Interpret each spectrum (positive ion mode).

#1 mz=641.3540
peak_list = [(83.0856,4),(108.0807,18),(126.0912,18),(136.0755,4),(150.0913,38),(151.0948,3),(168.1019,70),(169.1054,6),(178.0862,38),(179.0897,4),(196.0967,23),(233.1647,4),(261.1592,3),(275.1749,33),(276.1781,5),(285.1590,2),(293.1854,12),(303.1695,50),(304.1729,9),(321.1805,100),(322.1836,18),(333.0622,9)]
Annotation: Composition C34H49N4O8+; not identified further. This ion alone may not settle the call. Retention time: 188 s.
Peaks:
321.1805: C17H25N2O4+
303.1695: C17H23N2O3+
293.1854: C16H25N2O3+
275.1749: C16H23N2O2+
196.0967: C10H14NO3+
178.0862: C10H12NO2+
168.1019: C9H14NO2+
150.0913: C9H12NO+
136.0755: C8H10NO+
126.0912: C7H12NO+
108.0807: C7H10N+
83.0856: C6H11+

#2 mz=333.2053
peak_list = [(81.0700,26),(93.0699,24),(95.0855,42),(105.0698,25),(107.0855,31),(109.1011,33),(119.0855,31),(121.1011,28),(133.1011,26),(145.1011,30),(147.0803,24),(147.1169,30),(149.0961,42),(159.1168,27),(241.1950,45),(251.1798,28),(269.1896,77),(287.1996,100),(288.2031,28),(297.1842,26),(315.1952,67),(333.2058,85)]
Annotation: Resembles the [M+H-H2O]+ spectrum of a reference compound (CC1(C(=O)O)CCCC2(C)C1CCC13CC(CCC21)C1(CO)OC31, m/z 317.2111); the precursor differs by +O. That gives C20H29O4+. Treat the relationship as a lead only. Retention time: 191 s.
Peaks:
333.2058: precursor
315.1952: C20H27O3+
297.1842: C20H25O2+
287.1996: C19H27O2+
269.1896: C19H25O+
241.1950: C18H25+
159.1168: C12H15+
149.0961: C10H13O+
147.1169: C11H15+
147.0803: C10H11O+
145.1011: C11H13+
133.1011: C10H13+
119.0855: C9H11+
109.1011: C8H13+
107.0855: C8H11+
105.0698: C8H9+
95.0855: C7H11+
93.0699: C7H9+
81.0700: C6H9+

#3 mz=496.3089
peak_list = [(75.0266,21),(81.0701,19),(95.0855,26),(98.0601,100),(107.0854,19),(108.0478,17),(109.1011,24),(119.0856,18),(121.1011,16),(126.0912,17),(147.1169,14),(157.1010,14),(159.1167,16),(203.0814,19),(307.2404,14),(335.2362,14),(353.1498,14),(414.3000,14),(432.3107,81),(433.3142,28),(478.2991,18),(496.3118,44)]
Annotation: Composition C27H46NO5S+; not identified further. Retention time: 205 s.
Peaks:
496.3118: precursor
478.2991: C27H44NO4S+
432.3107: C26H42NO4+
414.3000: C26H40NO3+
335.2362: C24H31O+
159.1167: C12H15+
157.1010: C12H13+
147.1169: C11H15+
126.0912: C7H12NO+
119.0856: C9H11+
109.1011: C8H13+
108.0478: C3H10NOS+
107.0854: C8H11+
98.0601: C5H8NO+
95.0855: C7H11+
81.0701: C6H9+
75.0266: C3H7S+

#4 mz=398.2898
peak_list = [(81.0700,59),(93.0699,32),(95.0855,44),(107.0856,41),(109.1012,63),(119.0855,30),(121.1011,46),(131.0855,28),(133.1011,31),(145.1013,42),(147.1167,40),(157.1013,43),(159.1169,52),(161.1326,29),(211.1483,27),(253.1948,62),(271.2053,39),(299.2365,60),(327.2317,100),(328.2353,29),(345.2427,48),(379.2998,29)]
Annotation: Ion C22H40NO5+, likely [M+NH4]+ of C22H36O5; structure open. Retention time: 206 s.
Ranked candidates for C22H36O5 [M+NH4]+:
Dinorhyocholic acid, CC(C(=O)O)C1CCC2C3C(O)C(O)C4CC(O)CCC4(C)C3CCC12C, p=11%
Dinoravicholic acid, CC(C(=O)O)C1C(O)CC2C3C(O)CC4CC(O)CCC4(C)C3CCC21C, p=7%
CC(C(=O)O)C1CCC2C3CCC4CC(O)(O)CCC4(C)C3CC(O)C12C, p=4%
none of these, p=78%
Peaks:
345.2427: C22H33O3+
327.2317: C22H31O2+
299.2365: C21H31O+
271.2053: C19H27O+
253.1948: C19H25+
211.1483: C16H19+
161.1326: C12H17+
159.1169: C12H15+
157.1013: C12H13+
147.1167: C11H15+
145.1013: C11H13+
133.1011: C10H13+
131.0855: C10H11+
119.0855: C9H11+
109.1012: C8H13+
107.0856: C8H11+
95.0855: C7H11+
93.0699: C7H9+
81.0700: C6H9+

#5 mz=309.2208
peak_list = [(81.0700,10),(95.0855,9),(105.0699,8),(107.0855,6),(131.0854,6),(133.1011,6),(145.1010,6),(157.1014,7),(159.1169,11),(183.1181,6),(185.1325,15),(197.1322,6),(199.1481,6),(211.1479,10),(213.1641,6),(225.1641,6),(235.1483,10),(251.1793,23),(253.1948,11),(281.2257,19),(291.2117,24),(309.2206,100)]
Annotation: Composition C22H29O+; not identified further. Retention time: 209 s.
Peaks:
309.2206: precursor
291.2117: C22H27+
281.2257: C21H29+
253.1948: C19H25+
251.1793: C19H23+
235.1483: C18H19+
225.1641: C17H21+
213.1641: C16H21+
211.1479: C16H19+
199.1481: C15H19+
197.1322: C15H17+
185.1325: C14H17+
159.1169: C12H15+
157.1014: C12H13+
145.1010: C11H13+
133.1011: C10H13+
131.0854: C10H11+
107.0855: C8H11+
105.0699: C8H9+
95.0855: C7H11+
81.0700: C6H9+

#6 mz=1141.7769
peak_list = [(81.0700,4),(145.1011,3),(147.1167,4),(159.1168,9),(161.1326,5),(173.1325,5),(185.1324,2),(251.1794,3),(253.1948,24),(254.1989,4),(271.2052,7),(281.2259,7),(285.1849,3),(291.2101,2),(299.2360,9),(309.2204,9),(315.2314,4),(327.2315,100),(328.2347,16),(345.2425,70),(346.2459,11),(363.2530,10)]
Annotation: Not annotated. Retention time: 210 s.

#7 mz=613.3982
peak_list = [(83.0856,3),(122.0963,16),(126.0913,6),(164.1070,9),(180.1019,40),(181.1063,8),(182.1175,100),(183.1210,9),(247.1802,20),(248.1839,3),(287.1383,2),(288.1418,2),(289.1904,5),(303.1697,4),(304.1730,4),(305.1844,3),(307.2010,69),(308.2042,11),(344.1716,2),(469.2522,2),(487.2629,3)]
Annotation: No annotation. Retention time: 214 s.

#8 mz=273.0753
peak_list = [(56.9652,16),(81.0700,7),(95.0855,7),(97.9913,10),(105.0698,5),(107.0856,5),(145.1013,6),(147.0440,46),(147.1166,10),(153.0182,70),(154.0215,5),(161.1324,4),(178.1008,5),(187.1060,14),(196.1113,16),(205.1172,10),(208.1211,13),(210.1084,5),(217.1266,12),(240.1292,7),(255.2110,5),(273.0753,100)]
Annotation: Composition C15H13O5+; not identified further. Retention time: 215 s.
Ranked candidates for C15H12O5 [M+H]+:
Naringenin chalcone, O=C(C=Cc1ccc(O)cc1)c1c(O)cc(O)cc1O, p=22%
naringenin, O=C1CC(c2ccc(O)cc2)Oc2cc(O)cc(O)c21, p=9%
none of these, p=69%
Peaks:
273.0753: precursor
153.0182: C7H5O4+
147.0440: C9H7O2+
105.0698: C8H9+

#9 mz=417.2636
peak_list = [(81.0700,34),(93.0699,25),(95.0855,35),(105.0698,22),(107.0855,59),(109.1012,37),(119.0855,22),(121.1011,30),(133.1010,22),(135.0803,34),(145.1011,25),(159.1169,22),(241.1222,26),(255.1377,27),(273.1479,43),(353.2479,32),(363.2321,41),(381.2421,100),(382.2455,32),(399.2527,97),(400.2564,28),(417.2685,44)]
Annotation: Level 3: related to the [M+H-H2O]+ ion of Gitoxigenin, CC12CCC(O)CC1CCC1C2CCC2(C)C(C3=CC(=O)OC3)C(O)CC12O, with +C2H4O (+44.0262 Da). That gives C25H37O5+. The link is tentative. Retention time: 218 s.
Peaks:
417.2685: precursor
399.2527: C25H35O4+
381.2421: C25H33O3+
363.2321: C25H31O2+
353.2479: C24H33O2+
159.1169: C12H15+
145.1011: C11H13+
135.0803: C9H11O+
133.1010: C10H13+
119.0855: C9H11+
109.1012: C8H13+
107.0855: C8H11+
105.0698: C8H9+
95.0855: C7H11+
93.0699: C7H9+
81.0700: C6H9+

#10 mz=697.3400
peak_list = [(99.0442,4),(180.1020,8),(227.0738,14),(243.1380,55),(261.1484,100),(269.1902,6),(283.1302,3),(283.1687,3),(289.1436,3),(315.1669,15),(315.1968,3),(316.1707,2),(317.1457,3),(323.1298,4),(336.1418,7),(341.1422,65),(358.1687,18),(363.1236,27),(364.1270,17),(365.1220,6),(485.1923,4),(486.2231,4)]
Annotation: No confident match or formula. Retention time: 229 s.

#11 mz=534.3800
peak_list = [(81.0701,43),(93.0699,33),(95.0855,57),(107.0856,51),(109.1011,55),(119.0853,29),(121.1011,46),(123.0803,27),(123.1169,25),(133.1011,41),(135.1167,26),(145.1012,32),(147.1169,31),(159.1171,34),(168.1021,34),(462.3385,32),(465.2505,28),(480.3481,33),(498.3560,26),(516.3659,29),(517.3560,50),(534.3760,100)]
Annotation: Composition C31H52NO6+; not identified further. Retention time: 249 s.
Peaks:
534.3760: precursor
516.3659: C31H50NO5+
498.3560: C31H48NO4+
480.3481: C31H46NO3+
462.3385: C31H44NO2+
168.1021: C9H14NO2+
159.1171: C12H15+
147.1169: C11H15+
145.1012: C11H13+
135.1167: C10H15+
133.1011: C10H13+
123.1169: C9H15+
123.0803: C8H11O+
119.0853: C9H11+
109.1011: C8H13+
107.0856: C8H11+
95.0855: C7H11+
93.0699: C7H9+
81.0701: C6H9+

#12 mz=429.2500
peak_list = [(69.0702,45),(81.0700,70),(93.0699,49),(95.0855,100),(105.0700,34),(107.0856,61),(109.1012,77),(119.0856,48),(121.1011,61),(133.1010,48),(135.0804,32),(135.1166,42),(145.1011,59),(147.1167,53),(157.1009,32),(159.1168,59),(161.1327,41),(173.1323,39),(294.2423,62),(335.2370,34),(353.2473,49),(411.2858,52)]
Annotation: No annotation. Retention time: 251 s.

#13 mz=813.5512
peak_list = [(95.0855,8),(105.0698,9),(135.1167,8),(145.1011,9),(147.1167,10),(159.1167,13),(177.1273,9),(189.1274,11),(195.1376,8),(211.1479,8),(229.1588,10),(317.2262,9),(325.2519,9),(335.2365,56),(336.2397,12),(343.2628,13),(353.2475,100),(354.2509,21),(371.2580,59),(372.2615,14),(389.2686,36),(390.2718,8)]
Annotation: Composition C48H77O10+; not identified further. Retention time: 253 s.
Peaks:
389.2686: C24H37O4+
371.2580: C24H35O3+
353.2475: C24H33O2+
343.2628: C23H35O2+
335.2365: C24H31O+
325.2519: C23H33O+
317.2262: C24H29+
229.1588: C16H21O+
211.1479: C16H19+
195.1376: C12H19O2+
189.1274: C13H17O+
177.1273: C12H17O+
159.1167: C12H15+
147.1167: C11H15+
145.1011: C11H13+
135.1167: C10H15+
105.0698: C8H9+
95.0855: C7H11+

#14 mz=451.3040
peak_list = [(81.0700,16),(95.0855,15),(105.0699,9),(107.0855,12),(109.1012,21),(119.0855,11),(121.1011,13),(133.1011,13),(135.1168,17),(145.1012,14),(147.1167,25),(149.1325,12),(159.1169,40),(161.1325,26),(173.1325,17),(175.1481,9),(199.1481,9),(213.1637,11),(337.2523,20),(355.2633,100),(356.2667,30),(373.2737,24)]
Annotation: Ion C26H43O6+, likely [M+H]+ of C26H42O6; structure open. Likely class: Steroids and steroid derivatives. Retention time: 258 s.
Peaks:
373.2737: C24H37O3+
355.2633: C24H35O2+
337.2523: C24H33O+
213.1637: C16H21+
199.1481: C15H19+
175.1481: C13H19+
173.1325: C13H17+
161.1325: C12H17+
159.1169: C12H15+
149.1325: C11H17+
147.1167: C11H15+
145.1012: C11H13+
135.1168: C10H15+
133.1011: C10H13+
119.0855: C9H11+
109.1012: C8H13+
107.0855: C8H11+
105.0699: C8H9+
95.0855: C7H11+
81.0700: C6H9+

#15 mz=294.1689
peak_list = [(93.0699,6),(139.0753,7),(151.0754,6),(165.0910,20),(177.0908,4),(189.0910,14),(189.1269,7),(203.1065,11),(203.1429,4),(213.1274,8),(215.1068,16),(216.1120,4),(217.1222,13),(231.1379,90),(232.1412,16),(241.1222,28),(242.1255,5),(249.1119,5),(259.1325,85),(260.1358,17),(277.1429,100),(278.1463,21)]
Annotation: Ion C16H24NO4+, likely [M+NH4]+ of C16H20O4; structure open. Retention time: 266 s.
Ranked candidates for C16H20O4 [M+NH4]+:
CC1=C(C)C(=O)C(CCC2(C)CCC(=O)O2)=C(C)C1=O, p=24%
CC(=CCC1=C(C)C(=O)C(C)=C(C)C1=O)CCC(=O)O, p=16%
none of these, p=60%
Peaks:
277.1429: C16H21O4+
259.1325: C16H19O3+
249.1119: C14H17O4+
241.1222: C16H17O2+
231.1379: C15H19O2+
217.1222: C14H17O2+
215.1068: C14H15O2+
213.1274: C15H17O+
203.1429: C14H19O+
203.1065: C13H15O2+
189.1269: C13H17O+
189.0910: C12H13O2+
177.0908: C11H13O2+
165.0910: C10H13O2+
151.0754: C9H11O2+
139.0753: C8H11O2+
93.0699: C7H9+

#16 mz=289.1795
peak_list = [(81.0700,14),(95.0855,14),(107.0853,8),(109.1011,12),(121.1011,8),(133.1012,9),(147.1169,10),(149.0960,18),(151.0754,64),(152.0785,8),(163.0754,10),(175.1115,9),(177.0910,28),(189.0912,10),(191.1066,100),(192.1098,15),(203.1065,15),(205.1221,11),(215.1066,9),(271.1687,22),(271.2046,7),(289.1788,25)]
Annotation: Composition C18H25O3+; not identified further. Retention time: 276 s.
Peaks:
289.1788: precursor
271.1687: C18H23O2+
215.1066: C14H15O2+
205.1221: C13H17O2+
203.1065: C13H15O2+
191.1066: C12H15O2+
189.0912: C12H13O2+
177.0910: C11H13O2+
175.1115: C12H15O+
163.0754: C10H11O2+
151.0754: C9H11O2+
149.0960: C10H13O+
147.1169: C11H15+
133.1012: C10H13+
109.1011: C8H13+
107.0853: C8H11+
95.0855: C7H11+
81.0700: C6H9+

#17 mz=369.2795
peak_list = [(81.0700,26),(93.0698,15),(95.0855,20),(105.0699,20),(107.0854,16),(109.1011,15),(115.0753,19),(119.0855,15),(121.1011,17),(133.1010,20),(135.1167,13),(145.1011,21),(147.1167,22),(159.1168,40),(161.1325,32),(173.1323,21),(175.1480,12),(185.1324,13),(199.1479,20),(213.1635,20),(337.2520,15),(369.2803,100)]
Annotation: Composition C25H37O2+; not identified further. Retention time: 277 s.
Peaks:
369.2803: precursor
337.2520: C24H33O+
213.1635: C16H21+
199.1479: C15H19+
185.1324: C14H17+
175.1480: C13H19+
173.1323: C13H17+
161.1325: C12H17+
159.1168: C12H15+
147.1167: C11H15+
145.1011: C11H13+
135.1167: C10H15+
133.1010: C10H13+
119.0855: C9H11+
115.0753: C6H11O2+
109.1011: C8H13+
107.0854: C8H11+
105.0699: C8H9+
95.0855: C7H11+
93.0698: C7H9+
81.0700: C6H9+

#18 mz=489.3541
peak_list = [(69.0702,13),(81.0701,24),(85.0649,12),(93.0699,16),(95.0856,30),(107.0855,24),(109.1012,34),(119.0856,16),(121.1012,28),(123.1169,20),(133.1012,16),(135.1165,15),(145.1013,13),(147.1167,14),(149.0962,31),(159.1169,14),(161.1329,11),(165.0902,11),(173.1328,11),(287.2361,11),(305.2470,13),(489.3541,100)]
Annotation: Composition C30H49O5+; not identified further. Retention time: 279 s.
Peaks:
489.3541: precursor
305.2470: C20H33O2+
287.2361: C20H31O+
173.1328: C13H17+
165.0902: C10H13O2+
161.1329: C12H17+
159.1169: C12H15+
149.0962: C10H13O+
147.1167: C11H15+
145.1013: C11H13+
135.1165: C10H15+
133.1012: C10H13+
123.1169: C9H15+
119.0856: C9H11+
109.1012: C8H13+
107.0855: C8H11+
95.0856: C7H11+
93.0699: C7H9+
85.0649: C5H9O+
81.0701: C6H9+
69.0702: C5H9+

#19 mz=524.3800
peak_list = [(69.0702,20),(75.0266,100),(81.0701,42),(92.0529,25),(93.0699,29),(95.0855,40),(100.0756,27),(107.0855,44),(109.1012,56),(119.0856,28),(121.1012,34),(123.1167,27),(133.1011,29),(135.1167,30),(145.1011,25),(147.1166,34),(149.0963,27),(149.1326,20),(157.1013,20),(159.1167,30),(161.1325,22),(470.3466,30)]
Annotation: Ion C30H54NO4S+, likely [M+H]+ of C30H53NO4S; structure open. Likely class: Steroids and steroid derivatives. Retention time: 282 s.
Ranked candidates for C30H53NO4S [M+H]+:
CSCCNC(=O)C(C)CCCC(C)C1CCC2C3C(O)CC4CC(O)CCC4(C)C3CC(O)C12C (in silico), p=22%
none of these, p=78%
Peaks:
470.3466: C30H48NOS+
161.1325: C12H17+
159.1167: C12H15+
157.1013: C12H13+
149.1326: C11H17+
149.0963: C10H13O+
147.1166: C11H15+
145.1011: C11H13+
135.1167: C10H15+
133.1011: C10H13+
123.1167: C9H15+
119.0856: C9H11+
109.1012: C8H13+
107.0855: C8H11+
100.0756: C5H10NO+
95.0855: C7H11+
93.0699: C7H9+
92.0529: C3H10NS+
81.0701: C6H9+
75.0266: C3H7S+
69.0702: C5H9+

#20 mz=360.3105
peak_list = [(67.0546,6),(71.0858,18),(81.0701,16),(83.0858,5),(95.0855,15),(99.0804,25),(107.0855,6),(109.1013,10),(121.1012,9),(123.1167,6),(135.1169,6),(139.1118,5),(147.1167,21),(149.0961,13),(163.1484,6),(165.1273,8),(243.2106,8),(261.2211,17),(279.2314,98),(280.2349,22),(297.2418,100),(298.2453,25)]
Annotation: Ion C20H42NO4+, likely [M+NH4]+ of C20H38O4; structure open. Likely class: Fatty Acyls. Retention time: 295 s.
Peaks:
297.2418: C18H33O3+
279.2314: C18H31O2+
261.2211: C18H29O+
243.2106: C18H27+
165.1273: C11H17O+
163.1484: C12H19+
149.0961: C10H13O+
147.1167: C11H15+
139.1118: C9H15O+
135.1169: C10H15+
123.1167: C9H15+
109.1013: C8H13+
107.0855: C8H11+
99.0804: C6H11O+
95.0855: C7H11+
83.0858: C6H11+
81.0701: C6H9+
71.0858: C5H11+
67.0546: C5H7+

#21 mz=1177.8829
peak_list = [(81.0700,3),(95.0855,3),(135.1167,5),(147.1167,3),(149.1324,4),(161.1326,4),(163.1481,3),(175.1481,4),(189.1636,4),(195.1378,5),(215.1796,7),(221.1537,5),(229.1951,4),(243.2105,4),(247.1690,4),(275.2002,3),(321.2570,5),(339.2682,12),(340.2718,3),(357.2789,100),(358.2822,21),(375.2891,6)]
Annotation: Not annotated. Retention time: 298 s.

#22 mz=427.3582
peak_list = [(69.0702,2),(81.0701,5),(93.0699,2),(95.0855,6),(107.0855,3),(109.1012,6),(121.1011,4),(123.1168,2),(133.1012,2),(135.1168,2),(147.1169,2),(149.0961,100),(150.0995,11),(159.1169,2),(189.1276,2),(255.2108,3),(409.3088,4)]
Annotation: Composition C29H47O2+; not identified further. Retention time: 302 s.
Peaks:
149.0961: C10H13O+
109.1012: C8H13+
95.0855: C7H11+
81.0701: C6H9+

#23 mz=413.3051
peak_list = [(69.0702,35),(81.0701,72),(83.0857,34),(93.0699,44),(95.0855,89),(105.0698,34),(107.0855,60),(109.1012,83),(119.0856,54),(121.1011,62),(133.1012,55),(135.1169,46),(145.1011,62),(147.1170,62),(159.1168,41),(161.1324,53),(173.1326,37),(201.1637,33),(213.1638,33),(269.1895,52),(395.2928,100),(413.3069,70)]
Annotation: Level 3: related to the [M+H-H2O]+ ion of terpestacin, CC1=CCC2(C)C(=O)C(O)=C(C(C)CO)C2CC=C(C)C(O)CCC(C)=CCC1, with +C2H4 (+28.0313 Da). That gives C27H41O3+. The link is tentative. Retention time: 304 s.
Peaks:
413.3069: precursor
395.2928: C27H39O2+
213.1638: C16H21+
201.1637: C15H21+
173.1326: C13H17+
161.1324: C12H17+
159.1168: C12H15+
147.1170: C11H15+
145.1011: C11H13+
135.1169: C10H15+
133.1012: C10H13+
119.0856: C9H11+
109.1012: C8H13+
107.0855: C8H11+
105.0698: C8H9+
95.0855: C7H11+
93.0699: C7H9+
81.0701: C6H9+

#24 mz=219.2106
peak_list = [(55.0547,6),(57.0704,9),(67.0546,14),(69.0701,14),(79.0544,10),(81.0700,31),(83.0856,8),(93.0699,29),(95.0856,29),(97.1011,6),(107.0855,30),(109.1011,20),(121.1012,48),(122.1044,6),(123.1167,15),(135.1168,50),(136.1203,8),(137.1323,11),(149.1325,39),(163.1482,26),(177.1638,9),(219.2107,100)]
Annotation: Composition C16H27+; not identified further. Retention time: 309 s.
Peaks:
219.2107: precursor
177.1638: C13H21+
163.1482: C12H19+
149.1325: C11H17+
137.1323: C10H17+
135.1168: C10H15+
123.1167: C9H15+
109.1011: C8H13+
107.0855: C8H11+
97.1011: C7H13+
95.0856: C7H11+
93.0699: C7H9+
83.0856: C6H11+
81.0700: C6H9+
79.0544: C6H7+
69.0701: C5H9+
67.0546: C5H7+
57.0704: C4H9+
55.0547: C4H7+

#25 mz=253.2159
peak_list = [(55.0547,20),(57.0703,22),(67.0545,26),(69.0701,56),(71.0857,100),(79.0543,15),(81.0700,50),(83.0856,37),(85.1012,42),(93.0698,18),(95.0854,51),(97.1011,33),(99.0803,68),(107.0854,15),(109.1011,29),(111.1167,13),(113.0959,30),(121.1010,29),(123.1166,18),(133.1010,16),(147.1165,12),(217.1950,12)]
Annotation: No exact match. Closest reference: FA 18:2;O ([M+H-H2O]+ 279.2319), shifted by -26.0157 (-C2H2). That gives C16H29O2+. The formula is firmer than the structure. Retention time: 314 s.
Peaks:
217.1950: C16H25+
133.1010: C10H13+
123.1166: C9H15+
113.0959: C7H13O+
111.1167: C8H15+
109.1011: C8H13+
107.0854: C8H11+
99.0803: C6H11O+
97.1011: C7H13+
95.0854: C7H11+
93.0698: C7H9+
85.1012: C6H13+
83.0856: C6H11+
81.0700: C6H9+
79.0543: C6H7+
71.0857: C5H11+
69.0701: C5H9+
67.0545: C5H7+
57.0703: C4H9+
55.0547: C4H7+

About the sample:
Species: Rattus norvegicus
Mass spectrometer: Q Exactive
Preparation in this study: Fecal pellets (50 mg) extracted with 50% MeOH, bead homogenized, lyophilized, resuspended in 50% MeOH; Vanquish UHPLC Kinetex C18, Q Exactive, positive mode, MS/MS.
Material: feces
Project: ONR RatStudy
